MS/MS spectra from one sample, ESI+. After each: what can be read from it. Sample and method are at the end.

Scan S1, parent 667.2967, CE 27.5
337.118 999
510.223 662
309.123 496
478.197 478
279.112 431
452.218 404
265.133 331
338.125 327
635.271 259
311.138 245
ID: Ion C34H43N4O10+, likely [M+H]+ of C34H42N4O10; structure open. (p = 0.94).
Annotated peaks: 265.133 = C17H17N2O+ | 279.112 = C17H15N2O2+ | 309.123 = C18H17N2O3+ | 311.138 = C18H19N2O3+ | 337.118 = C19H17N2O4+ | 338.125 = C16H20NO7+ | 452.218 = C25H30N3O5+ | 478.197 = C26H28N3O6+ | 510.223 = C27H32N3O7+ | 635.271 = C33H39N4O9+
Ranked candidates for C34H42N4O10 [M+H]+: COC(=O)C1C(=O)C2=C(C)C(CC3NC(=O)C(C)=C3CCO)=NC2C1c1[nH]c(CC2NC(=O)C(C(O)CO)=C2C)c(C)c1CCC(=O)O 0.15 | something else 0.85

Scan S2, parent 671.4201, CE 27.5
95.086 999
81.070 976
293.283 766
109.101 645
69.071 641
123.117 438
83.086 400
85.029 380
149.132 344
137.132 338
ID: Composition C32H63O14+; not identified further. (p = 0.93).
Annotated peaks: 69.071 = C5H9+ | 81.070 = C6H9+ | 83.086 = C6H11+ | 85.029 = C4H5O2+ | 95.086 = C7H11+ | 109.101 = C8H13+ | 123.117 = C9H15+ | 137.132 = C10H17+ | 149.132 = C11H17+ | 293.283 = C20H37O+

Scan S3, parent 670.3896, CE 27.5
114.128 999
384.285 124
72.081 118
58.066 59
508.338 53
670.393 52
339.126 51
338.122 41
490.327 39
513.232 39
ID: Unassigned.

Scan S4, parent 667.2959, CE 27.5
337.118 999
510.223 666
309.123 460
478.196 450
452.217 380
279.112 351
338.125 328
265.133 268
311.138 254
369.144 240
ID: Ion C34H43N4O10+, likely [M+H]+ of C34H42N4O10; structure open. (p = 0.94).
Annotated peaks: 265.133 = C17H17N2O+ | 279.112 = C17H15N2O2+ | 309.123 = C18H17N2O3+ | 311.138 = C18H19N2O3+ | 337.118 = C19H17N2O4+ | 369.144 = C20H21N2O5+ | 452.217 = C25H30N3O5+ | 478.196 = C26H28N3O6+ | 510.223 = C27H32N3O7+
Ranked candidates for C34H42N4O10 [M+H]+: COC(=O)C1C(=O)C2=C(C)C(CC3NC(=O)C(C)=C3CCO)=NC2C1c1[nH]c(CC2NC(=O)C(C(O)CO)=C2C)c(C)c1CCC(=O)O 0.15 | something else 0.85

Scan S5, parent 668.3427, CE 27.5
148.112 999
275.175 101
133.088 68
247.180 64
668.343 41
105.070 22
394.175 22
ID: Unassigned.

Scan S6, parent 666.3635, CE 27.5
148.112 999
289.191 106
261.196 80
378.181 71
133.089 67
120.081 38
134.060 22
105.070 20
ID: Ion C39H48N5O5+, likely [M+H]+ of C39H47N5O5; structure open. (p = 0.99).
Annotated peaks: 148.112 = C10H14N+ | 261.196 = C16H25N2O+ | 289.191 = C17H25N2O2+ | 378.181 = C22H24N3O3+
Ranked candidates for C39H47N5O5 [M+H]+: Amphibine B, CCC(C)C(NC(=O)C(Cc1ccccc1)N(C)C)C(=O)N1CCC2Oc3ccc(cc3)C=CNC(=O)C(Cc3ccccc3)NC(=O)C21 0.36 | CC(C)CC(NC(=O)C(Cc1ccccc1)N(C)C)C(=O)N1CCC2Oc3ccc(cc3)C=CNC(=O)C(Cc3ccccc3)NC(=O)C21 (in silico) 0.12 | something else 0.52

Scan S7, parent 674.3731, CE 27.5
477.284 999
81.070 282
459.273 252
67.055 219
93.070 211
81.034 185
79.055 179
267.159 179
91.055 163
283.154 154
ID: Ion C33H56NO13+, likely [M+NH4]+ of C33H52O13; structure open. (p = 0.94).
Annotated peaks: 67.055 = C5H7+ | 79.055 = C6H7+ | 81.034 = C5H5O+ | 81.070 = C6H9+ | 91.055 = C7H7+ | 93.070 = C7H9+ | 267.159 = C15H23O4+ | 283.154 = C15H23O5+ | 477.284 = C27H41O7+

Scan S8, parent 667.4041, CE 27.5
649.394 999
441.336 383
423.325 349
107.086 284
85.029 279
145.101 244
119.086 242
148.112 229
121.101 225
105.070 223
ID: Ion C36H59O11+, likely [M+H]+ of C36H58O11; structure open. (p = 0.72).
Annotated peaks: 85.029 = C4H5O2+ | 105.070 = C8H9+ | 107.086 = C8H11+ | 119.086 = C9H11+ | 121.101 = C9H13+ | 145.101 = C11H13+ | 423.325 = C29H43O2+ | 441.336 = C29H45O3+ | 649.394 = C36H57O10+

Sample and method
Study organism: Ziziphus jujuba
MS platform: Q Exactive
Data set: Reference metabolome of Ziziphus jujuba, several tissues, redundant spectra removed
